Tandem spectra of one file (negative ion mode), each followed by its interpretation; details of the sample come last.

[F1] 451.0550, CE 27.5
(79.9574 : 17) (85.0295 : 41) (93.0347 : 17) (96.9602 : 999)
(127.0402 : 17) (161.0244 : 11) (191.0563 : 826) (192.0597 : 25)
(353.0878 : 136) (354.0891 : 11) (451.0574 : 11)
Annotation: Ion formula probably C16H19O13S-. (p = 0.70).
Structure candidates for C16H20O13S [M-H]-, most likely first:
O=C(CC(OS(=O)(=O)O)c1ccc(O)c(O)c1)OC1CC(O)(C(=O)O)CC(O)C1O (in silico): 11%
something else: 89%
Fragment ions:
m/z 85.0295 C4H5O2-
m/z 96.9602 HO4S-
m/z 191.0563 C7H11O6-
m/z 353.0878 C16H17O9- (H2O4S lost)
m/z 451.0574 C16H19O13S- precursor

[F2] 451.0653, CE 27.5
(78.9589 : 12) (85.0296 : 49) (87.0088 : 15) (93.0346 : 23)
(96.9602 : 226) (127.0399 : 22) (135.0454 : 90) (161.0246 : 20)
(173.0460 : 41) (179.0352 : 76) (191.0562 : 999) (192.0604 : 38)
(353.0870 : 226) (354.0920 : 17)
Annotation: Not annotated.

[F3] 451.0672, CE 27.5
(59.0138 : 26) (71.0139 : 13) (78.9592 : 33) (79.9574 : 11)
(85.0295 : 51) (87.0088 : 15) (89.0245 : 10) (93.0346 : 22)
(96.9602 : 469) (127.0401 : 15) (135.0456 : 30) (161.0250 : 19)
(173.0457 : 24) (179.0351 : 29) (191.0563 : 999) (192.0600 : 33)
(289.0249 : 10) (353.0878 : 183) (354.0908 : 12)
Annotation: No annotation.

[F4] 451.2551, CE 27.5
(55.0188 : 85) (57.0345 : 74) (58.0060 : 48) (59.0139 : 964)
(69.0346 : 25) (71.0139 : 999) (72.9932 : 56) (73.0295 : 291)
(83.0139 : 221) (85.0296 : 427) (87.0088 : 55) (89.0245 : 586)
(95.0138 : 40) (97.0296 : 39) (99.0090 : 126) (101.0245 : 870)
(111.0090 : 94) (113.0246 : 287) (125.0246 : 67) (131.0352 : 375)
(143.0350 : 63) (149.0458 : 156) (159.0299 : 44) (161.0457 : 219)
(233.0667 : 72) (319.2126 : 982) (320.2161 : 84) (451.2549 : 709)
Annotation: Ion formula C21H39O10-; adduct and structure open. (p = 1.00).
Fragment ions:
m/z 55.0188 C3H3O-
m/z 57.0345 C3H5O-
m/z 59.0139 C2H3O2-
m/z 71.0139 C3H3O2-
m/z 72.9932 C2HO3-
m/z 73.0295 C3H5O2-
m/z 83.0139 C4H3O2-
m/z 85.0296 C4H5O2-
m/z 87.0088 C3H3O3-
m/z 89.0245 C3H5O3-
m/z 95.0138 C5H3O2-
m/z 99.0090 C4H3O3-
m/z 101.0245 C4H5O3-
m/z 111.0090 C5H3O3-
m/z 113.0246 C5H5O3-
m/z 125.0246 C6H5O3-
m/z 131.0352 C5H7O4-
m/z 143.0350 C6H7O4-
m/z 149.0458 C5H9O5-
m/z 159.0299 C6H7O5-
m/z 161.0457 C6H9O5-
m/z 233.0667 C9H13O7-
m/z 319.2126 C16H31O6- (C5H8O4 lost)
m/z 451.2549 C21H39O10- precursor

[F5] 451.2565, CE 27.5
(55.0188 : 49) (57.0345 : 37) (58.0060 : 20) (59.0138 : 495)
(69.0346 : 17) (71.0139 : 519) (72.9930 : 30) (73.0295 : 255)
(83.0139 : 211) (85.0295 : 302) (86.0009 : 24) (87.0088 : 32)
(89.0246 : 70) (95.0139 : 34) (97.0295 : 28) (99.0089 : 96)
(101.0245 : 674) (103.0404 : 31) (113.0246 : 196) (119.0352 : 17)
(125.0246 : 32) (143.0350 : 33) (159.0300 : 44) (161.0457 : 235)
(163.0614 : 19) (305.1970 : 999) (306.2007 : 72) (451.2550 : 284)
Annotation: Likely formula C21H40O10 ([M-H]-, ion C21H39O10-). Likely class: Fatty Acyls. (p = 0.94).
Fragment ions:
m/z 55.0188 C3H3O-
m/z 59.0138 C2H3O2-
m/z 71.0139 C3H3O2-
m/z 73.0295 C3H5O2-
m/z 83.0139 C4H3O2-
m/z 85.0295 C4H5O2-
m/z 89.0246 C3H5O3-
m/z 99.0089 C4H3O3-
m/z 101.0245 C4H5O3-
m/z 113.0246 C5H5O3-
m/z 159.0300 C6H7O5-
m/z 161.0457 C6H9O5-
m/z 305.1970 C15H29O6- (C6H10O4 lost)
m/z 451.2550 C21H39O10- precursor

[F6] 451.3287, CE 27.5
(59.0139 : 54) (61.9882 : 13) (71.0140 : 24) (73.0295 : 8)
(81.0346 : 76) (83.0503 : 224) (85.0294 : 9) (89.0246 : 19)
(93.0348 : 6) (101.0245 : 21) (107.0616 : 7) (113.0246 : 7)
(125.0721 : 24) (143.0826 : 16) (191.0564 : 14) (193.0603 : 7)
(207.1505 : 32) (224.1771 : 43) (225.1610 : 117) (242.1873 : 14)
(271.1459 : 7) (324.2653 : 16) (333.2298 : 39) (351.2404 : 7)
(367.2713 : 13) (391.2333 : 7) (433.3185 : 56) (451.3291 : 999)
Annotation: Ion formula C24H43N4O4-; adduct and structure open. (p = 0.98).
Fragment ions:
m/z 59.0139 C2H3O2-
m/z 71.0140 C3H3O2-
m/z 81.0346 C5H5O-
m/z 83.0503 C5H7O-
m/z 85.0294 C4H5O2-
m/z 89.0246 C3H5O3-
m/z 101.0245 C4H5O3-
m/z 125.0721 C6H9N2O-
m/z 143.0826 C6H11N2O2-
m/z 207.1505 C12H19N2O-
m/z 224.1771 C12H22N3O-
m/z 225.1610 C12H21N2O2-
m/z 242.1873 C12H24N3O2-
m/z 333.2298 C18H29N4O2- (C6H14O2 lost)
m/z 367.2713 C19H35N4O3- (C5H8O lost)
m/z 433.3185 C24H41N4O3- (H2O lost)
m/z 451.3291 C24H43N4O4- precursor

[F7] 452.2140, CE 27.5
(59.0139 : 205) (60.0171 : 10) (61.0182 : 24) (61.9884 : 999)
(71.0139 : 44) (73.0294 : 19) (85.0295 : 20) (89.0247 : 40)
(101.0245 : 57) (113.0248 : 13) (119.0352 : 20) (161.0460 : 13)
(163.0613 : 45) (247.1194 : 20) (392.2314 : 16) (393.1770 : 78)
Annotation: Precursor ion composition C19H34NO11-; no structure assigned.
Fragment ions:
m/z 59.0139 C2H3O2-
m/z 71.0139 C3H3O2-
m/z 89.0247 C3H5O3-
m/z 101.0245 C4H5O3-
m/z 163.0613 C6H11O5-
m/z 393.1770 C17H29O10- (C2H5NO lost)

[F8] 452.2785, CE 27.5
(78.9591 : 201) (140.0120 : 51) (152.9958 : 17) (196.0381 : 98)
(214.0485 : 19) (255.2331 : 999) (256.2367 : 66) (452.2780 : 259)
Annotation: Lipid: LPE 16:0 (C21H44NO7P, [M-H]-). Branching and the place of the chain on the backbone are not determined.
Fragment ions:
m/z 78.9591 O3P-
m/z 140.0120 C2H7NO4P-
m/z 196.0381 C5H11NO5P-
m/z 255.2331 C16H31O2- (C5H12NO5P lost)
m/z 452.2780 C21H43NO7P- precursor

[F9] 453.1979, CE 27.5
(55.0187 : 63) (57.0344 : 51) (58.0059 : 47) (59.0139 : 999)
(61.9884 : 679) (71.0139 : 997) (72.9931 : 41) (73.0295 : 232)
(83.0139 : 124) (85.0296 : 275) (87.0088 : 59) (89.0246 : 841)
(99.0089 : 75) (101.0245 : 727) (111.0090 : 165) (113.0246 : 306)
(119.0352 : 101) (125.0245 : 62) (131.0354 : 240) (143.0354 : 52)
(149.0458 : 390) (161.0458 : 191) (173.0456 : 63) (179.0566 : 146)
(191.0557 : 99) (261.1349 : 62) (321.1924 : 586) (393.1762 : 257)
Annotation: Ion formula C19H33O12-; adduct and structure open. (p = 1.00).
Fragment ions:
m/z 55.0187 C3H3O-
m/z 57.0344 C3H5O-
m/z 59.0139 C2H3O2-
m/z 71.0139 C3H3O2-
m/z 72.9931 C2HO3-
m/z 73.0295 C3H5O2-
m/z 83.0139 C4H3O2-
m/z 85.0296 C4H5O2-
m/z 87.0088 C3H3O3-
m/z 89.0246 C3H5O3-
m/z 99.0089 C4H3O3-
m/z 101.0245 C4H5O3-
m/z 111.0090 C5H3O3-
m/z 113.0246 C5H5O3-
m/z 119.0352 C4H7O4-
m/z 125.0245 C6H5O3-
m/z 131.0354 C5H7O4-
m/z 143.0354 C6H7O4-
m/z 149.0458 C5H9O5-
m/z 161.0458 C6H9O5-
m/z 173.0456 C7H9O5-
m/z 179.0566 C6H11O6-
m/z 191.0557 C7H11O6-
m/z 261.1349 C12H21O6- (C7H12O6 lost)
m/z 321.1924 C15H29O7- (C4H4O5 lost)

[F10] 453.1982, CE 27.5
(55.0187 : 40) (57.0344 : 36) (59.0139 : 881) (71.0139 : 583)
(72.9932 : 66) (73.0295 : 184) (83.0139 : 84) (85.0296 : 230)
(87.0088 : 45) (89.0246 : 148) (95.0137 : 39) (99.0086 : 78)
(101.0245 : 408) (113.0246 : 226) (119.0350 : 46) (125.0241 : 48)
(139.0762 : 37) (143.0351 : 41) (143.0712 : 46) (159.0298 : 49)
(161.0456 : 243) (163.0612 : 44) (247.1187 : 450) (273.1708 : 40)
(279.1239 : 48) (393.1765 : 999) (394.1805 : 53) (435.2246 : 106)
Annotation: Likely formula C17H30O10 ([M+CH3COO]-, ion C19H33O12-). (p = 0.82).
Fragment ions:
m/z 55.0187 C3H3O-
m/z 59.0139 C2H3O2-
m/z 71.0139 C3H3O2-
m/z 72.9932 C2HO3-
m/z 73.0295 C3H5O2-
m/z 83.0139 C4H3O2-
m/z 85.0296 C4H5O2-
m/z 87.0088 C3H3O3-
m/z 89.0246 C3H5O3-
m/z 99.0086 C4H3O3-
m/z 101.0245 C4H5O3-
m/z 113.0246 C5H5O3-
m/z 119.0350 C4H7O4-
m/z 125.0241 C6H5O3-
m/z 143.0351 C6H7O4-
m/z 143.0712 C7H11O3-
m/z 159.0298 C6H7O5-
m/z 161.0456 C6H9O5-
m/z 163.0612 C6H11O5-
m/z 247.1187 C11H19O6-
m/z 273.1708 C14H25O5- (C5H8O7 lost)
m/z 393.1765 C17H29O10- (C2H4O2 lost)

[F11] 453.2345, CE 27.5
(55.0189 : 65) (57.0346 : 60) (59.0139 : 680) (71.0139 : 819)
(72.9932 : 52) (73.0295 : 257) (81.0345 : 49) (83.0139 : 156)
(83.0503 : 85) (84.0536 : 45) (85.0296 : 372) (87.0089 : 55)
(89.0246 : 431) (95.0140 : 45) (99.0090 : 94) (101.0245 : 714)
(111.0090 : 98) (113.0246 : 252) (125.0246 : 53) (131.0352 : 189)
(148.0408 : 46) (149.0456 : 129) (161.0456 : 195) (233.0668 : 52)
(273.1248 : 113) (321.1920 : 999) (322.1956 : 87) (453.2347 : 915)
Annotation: Likely formula C20H38O11 ([M-H]-, ion C20H37O11-). Likely class: Fatty Acyls. (p = 0.96).
Fragment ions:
m/z 55.0189 C3H3O-
m/z 57.0346 C3H5O-
m/z 59.0139 C2H3O2-
m/z 71.0139 C3H3O2-
m/z 72.9932 C2HO3-
m/z 73.0295 C3H5O2-
m/z 81.0345 C5H5O-
m/z 83.0139 C4H3O2-
m/z 83.0503 C5H7O-
m/z 85.0296 C4H5O2-
m/z 87.0089 C3H3O3-
m/z 89.0246 C3H5O3-
m/z 95.0140 C5H3O2-
m/z 99.0090 C4H3O3-
m/z 101.0245 C4H5O3-
m/z 111.0090 C5H3O3-
m/z 113.0246 C5H5O3-
m/z 125.0246 C6H5O3-
m/z 131.0352 C5H7O4-
m/z 149.0456 C5H9O5-
m/z 161.0456 C6H9O5-
m/z 233.0668 C9H13O7-
m/z 321.1920 C15H29O7- (C5H8O4 lost)
m/z 453.2347 C20H37O11- precursor

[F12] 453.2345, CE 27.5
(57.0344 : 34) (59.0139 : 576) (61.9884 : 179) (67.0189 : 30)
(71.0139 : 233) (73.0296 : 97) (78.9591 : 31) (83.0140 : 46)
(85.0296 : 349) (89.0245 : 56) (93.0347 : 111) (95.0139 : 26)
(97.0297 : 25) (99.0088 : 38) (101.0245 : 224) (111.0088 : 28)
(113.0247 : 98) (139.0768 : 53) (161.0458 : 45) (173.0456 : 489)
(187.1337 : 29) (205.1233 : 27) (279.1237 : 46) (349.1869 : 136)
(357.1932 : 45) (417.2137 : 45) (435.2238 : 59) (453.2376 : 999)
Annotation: Ion formula C20H37O11-; adduct and structure open. (p = 0.99).
Fragment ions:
m/z 57.0344 C3H5O-
m/z 59.0139 C2H3O2-
m/z 67.0189 C4H3O-
m/z 71.0139 C3H3O2-
m/z 73.0296 C3H5O2-
m/z 83.0140 C4H3O2-
m/z 85.0296 C4H5O2-
m/z 89.0245 C3H5O3-
m/z 93.0347 C6H5O-
m/z 95.0139 C5H3O2-
m/z 97.0297 C5H5O2-
m/z 99.0088 C4H3O3-
m/z 101.0245 C4H5O3-
m/z 111.0088 C5H3O3-
m/z 113.0247 C5H5O3-
m/z 139.0768 C8H11O2-
m/z 161.0458 C6H9O5-
m/z 173.0456 C7H9O5-
m/z 187.1337 C10H19O3-
m/z 205.1233 C13H17O2-
m/z 349.1869 C16H29O8- (C4H8O3 lost)
m/z 357.1932 C18H29O7- (C2H8O4 lost)
m/z 417.2137 C20H33O9- (2 H2O lost)
m/z 435.2238 C20H35O10- (H2O lost)
m/z 453.2376 C20H37O11- precursor

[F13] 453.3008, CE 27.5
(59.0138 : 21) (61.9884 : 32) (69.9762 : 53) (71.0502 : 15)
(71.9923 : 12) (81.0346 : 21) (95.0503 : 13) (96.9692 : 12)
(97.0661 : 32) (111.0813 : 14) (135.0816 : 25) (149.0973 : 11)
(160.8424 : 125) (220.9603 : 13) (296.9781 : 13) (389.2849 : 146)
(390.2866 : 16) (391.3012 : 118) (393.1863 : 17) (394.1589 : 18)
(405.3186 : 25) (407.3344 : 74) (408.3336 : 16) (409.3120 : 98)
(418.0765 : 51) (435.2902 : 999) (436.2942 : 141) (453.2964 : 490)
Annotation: Ion formula C29H41O4-; adduct and structure open. (p = 0.99).
Fragment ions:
m/z 389.2849 C28H37O- (CH2O2 + H2O lost)
m/z 391.3012 C28H39O- (CH2O3 lost)
m/z 409.3120 C28H41O2- (CO2 lost)
m/z 435.2902 C29H39O3- (H2O lost)

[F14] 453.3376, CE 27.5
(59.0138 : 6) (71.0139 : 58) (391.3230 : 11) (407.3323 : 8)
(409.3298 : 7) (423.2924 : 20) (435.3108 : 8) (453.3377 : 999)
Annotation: Ion formula C30H45O3-; adduct and structure open. (p = 0.99).
Fragment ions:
m/z 59.0138 C2H3O2-
m/z 71.0139 C3H3O2-
m/z 407.3323 C29H43O- (CH2O2 lost)
m/z 423.2924 C28H39O3- (C2H6 lost)
m/z 453.3377 C30H45O3- precursor

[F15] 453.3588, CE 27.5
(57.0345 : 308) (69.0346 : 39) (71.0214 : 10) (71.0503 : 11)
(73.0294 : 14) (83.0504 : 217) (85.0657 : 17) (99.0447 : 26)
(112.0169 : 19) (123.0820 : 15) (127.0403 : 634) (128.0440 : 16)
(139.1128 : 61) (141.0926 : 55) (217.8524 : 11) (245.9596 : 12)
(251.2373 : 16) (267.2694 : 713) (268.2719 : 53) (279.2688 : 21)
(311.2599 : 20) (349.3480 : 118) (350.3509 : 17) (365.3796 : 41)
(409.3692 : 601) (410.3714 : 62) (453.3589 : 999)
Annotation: Likely formula C27H50O5 ([M-H]-, ion C27H49O5-). (p = 0.96).
Fragment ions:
m/z 57.0345 C3H5O-
m/z 69.0346 C4H5O-
m/z 83.0504 C5H7O-
m/z 127.0403 C6H7O3-
m/z 139.1128 C9H15O-
m/z 141.0926 C8H13O2-
m/z 267.2694 C18H35O- (C9H14O4 lost)
m/z 349.3480 C24H45O- (C3H4O4 lost)
m/z 365.3796 C25H49O- (C2O4 lost)
m/z 409.3692 C26H49O3- (CO2 lost)
m/z 453.3589 C27H49O5- precursor

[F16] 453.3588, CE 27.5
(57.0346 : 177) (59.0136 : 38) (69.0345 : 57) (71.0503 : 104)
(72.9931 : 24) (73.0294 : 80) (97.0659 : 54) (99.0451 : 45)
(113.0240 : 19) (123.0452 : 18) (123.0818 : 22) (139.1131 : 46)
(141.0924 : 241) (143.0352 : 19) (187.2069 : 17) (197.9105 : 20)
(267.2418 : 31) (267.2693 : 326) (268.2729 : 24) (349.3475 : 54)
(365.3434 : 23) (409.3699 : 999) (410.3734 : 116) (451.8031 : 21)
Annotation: Ion formula C27H49O5-; adduct and structure open. (p = 0.98).
Fragment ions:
m/z 57.0346 C3H5O-
m/z 69.0345 C4H5O-
m/z 71.0503 C4H7O-
m/z 73.0294 C3H5O2-
m/z 97.0659 C6H9O-
m/z 99.0451 C5H7O2-
m/z 139.1131 C9H15O-
m/z 141.0924 C8H13O2-
m/z 267.2693 C18H35O- (C9H14O4 lost)
m/z 349.3475 C24H45O- (C3H4O4 lost)
m/z 409.3699 C26H49O3- (CO2 lost)

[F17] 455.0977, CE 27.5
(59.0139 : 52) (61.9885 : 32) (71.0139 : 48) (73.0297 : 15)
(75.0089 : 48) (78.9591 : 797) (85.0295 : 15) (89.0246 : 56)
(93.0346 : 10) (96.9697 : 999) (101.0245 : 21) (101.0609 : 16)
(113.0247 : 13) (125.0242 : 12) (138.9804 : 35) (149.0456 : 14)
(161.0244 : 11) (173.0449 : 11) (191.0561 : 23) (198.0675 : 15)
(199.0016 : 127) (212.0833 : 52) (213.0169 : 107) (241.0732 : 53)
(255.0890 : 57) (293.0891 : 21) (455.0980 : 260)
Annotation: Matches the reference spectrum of flavin mononucleotide. Formula C17H21N4O9P, ion [M-H]-, structure Cc1cc2nc3c(=O)[nH]c(=O)nc-3n(CC(O)C(O)C(O)COP(=O)(O)O)c2cc1C. (Flavin nucleotides).
Fragment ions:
m/z 78.9591 O3P- metaphosphate
m/z 96.9697 H2O4P- dihydrogen phosphate
m/z 138.9804 C2H4O5P-
m/z 198.0675 C11H8N3O-
m/z 199.0016 C4H8O7P- from *C(O)C(O)C(O)COP(=O)(O)O
m/z 212.0833 C12H10N3O-
m/z 213.0169 C5H10O7P- from *CC(O)C(O)C(O)COP(=O)(O)O
m/z 255.0890 C13H11N4O2- from *Cn1c2nc(=O)[nH]c(=O)c-2nc2cc(C)c(C)cc21
m/z 455.0980 C17H20N4O9P- precursor

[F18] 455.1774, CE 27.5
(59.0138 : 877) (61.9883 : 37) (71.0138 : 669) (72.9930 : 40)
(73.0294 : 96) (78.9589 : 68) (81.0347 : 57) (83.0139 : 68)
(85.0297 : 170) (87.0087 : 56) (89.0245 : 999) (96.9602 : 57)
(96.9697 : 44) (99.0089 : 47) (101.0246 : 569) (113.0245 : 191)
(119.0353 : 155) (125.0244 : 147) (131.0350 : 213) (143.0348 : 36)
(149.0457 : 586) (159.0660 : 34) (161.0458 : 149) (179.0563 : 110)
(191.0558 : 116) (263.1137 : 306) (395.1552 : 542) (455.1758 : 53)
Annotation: Level 3: related to the [M+CH3COO]- ion of Trehalose, OCC1OC(OC2OC(CO)C(O)C(O)C2O)C(O)C(O)C1O, with +C4H6 (+54.0470 Da). So [M+CH3COO]- of C16H28O11. The formula is firmer than the structure.
Fragment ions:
m/z 59.0138 C2H3O2-
m/z 71.0138 C3H3O2-
m/z 73.0294 C3H5O2-
m/z 83.0139 C4H3O2-
m/z 85.0297 C4H5O2-
m/z 87.0087 C3H3O3-
m/z 89.0245 C3H5O3-
m/z 101.0246 C4H5O3-
m/z 113.0245 C5H5O3-
m/z 119.0353 C4H7O4-
m/z 131.0350 C5H7O4-
m/z 143.0348 C6H7O4-
m/z 149.0457 C5H9O5-
m/z 161.0458 C6H9O5-
m/z 179.0563 C6H11O6-
m/z 455.1758 C18H31O13- precursor

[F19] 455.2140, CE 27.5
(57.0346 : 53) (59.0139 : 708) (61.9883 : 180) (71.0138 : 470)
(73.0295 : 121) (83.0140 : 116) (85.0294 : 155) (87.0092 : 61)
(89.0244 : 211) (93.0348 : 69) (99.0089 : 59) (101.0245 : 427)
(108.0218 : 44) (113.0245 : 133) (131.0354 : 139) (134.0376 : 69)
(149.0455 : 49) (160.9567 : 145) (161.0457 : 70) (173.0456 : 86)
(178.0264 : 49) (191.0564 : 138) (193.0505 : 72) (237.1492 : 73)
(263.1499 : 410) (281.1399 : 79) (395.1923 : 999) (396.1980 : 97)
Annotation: Ion formula C19H35O12-; adduct and structure open. (p = 0.98).
Fragment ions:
m/z 57.0346 C3H5O-
m/z 59.0139 C2H3O2-
m/z 71.0138 C3H3O2-
m/z 73.0295 C3H5O2-
m/z 83.0140 C4H3O2-
m/z 85.0294 C4H5O2-
m/z 87.0092 C3H3O3-
m/z 89.0244 C3H5O3-
m/z 93.0348 C6H5O-
m/z 99.0089 C4H3O3-
m/z 101.0245 C4H5O3-
m/z 113.0245 C5H5O3-
m/z 131.0354 C5H7O4-
m/z 149.0455 C5H9O5-
m/z 161.0457 C6H9O5-
m/z 173.0456 C7H9O5-
m/z 191.0564 C7H11O6-
m/z 193.0505 C10H9O4-
m/z 237.1492 C14H21O3-
m/z 263.1499 C12H23O6- (C7H12O6 lost)
m/z 395.1923 C17H31O10- (C2H4O2 lost)

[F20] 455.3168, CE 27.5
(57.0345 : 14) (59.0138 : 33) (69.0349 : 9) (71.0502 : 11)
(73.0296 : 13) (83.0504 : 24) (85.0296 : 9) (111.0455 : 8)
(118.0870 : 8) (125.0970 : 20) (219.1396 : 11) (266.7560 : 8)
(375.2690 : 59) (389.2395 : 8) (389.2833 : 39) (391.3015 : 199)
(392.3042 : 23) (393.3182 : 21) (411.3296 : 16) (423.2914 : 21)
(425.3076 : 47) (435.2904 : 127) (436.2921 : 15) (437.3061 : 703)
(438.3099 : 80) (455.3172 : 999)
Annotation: Ion formula C29H43O4-; adduct and structure open. (p = 1.00).
Fragment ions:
m/z 59.0138 C2H3O2-
m/z 375.2690 C27H35O- (C2H8O3 lost)
m/z 391.3015 C28H39O- (CH2O2 + H2O lost)
m/z 425.3076 C28H41O3- (CH2O lost)
m/z 437.3061 C29H41O3- (H2O lost)
m/z 455.3172 C29H43O4- precursor

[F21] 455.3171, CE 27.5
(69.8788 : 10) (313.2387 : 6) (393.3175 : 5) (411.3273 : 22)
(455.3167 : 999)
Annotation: Ion formula C29H43O4-; adduct and structure open. (p = 0.98).
Fragment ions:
m/z 313.2387 C18H33O4- (C11H10 lost)
m/z 393.3175 C28H41O- (CH2O3 lost)
m/z 411.3273 C28H43O2- (CO2 lost)
m/z 455.3167 C29H43O4- precursor

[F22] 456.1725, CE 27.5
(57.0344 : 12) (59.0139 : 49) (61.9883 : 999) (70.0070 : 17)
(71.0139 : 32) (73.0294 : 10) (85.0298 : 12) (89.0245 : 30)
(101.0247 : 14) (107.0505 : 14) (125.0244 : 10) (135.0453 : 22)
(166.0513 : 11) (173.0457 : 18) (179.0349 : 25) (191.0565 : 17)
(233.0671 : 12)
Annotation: Formula only (level 4): ion C17H30NO13-; adduct uncertain.
Fragment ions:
m/z 59.0139 C2H3O2-

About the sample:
Organism listed for the study: Ilex latifolia
MS platform: Q Exactive
Project: Reference metabolome of Ilex latifolia, several tissues, redundant spectra removed
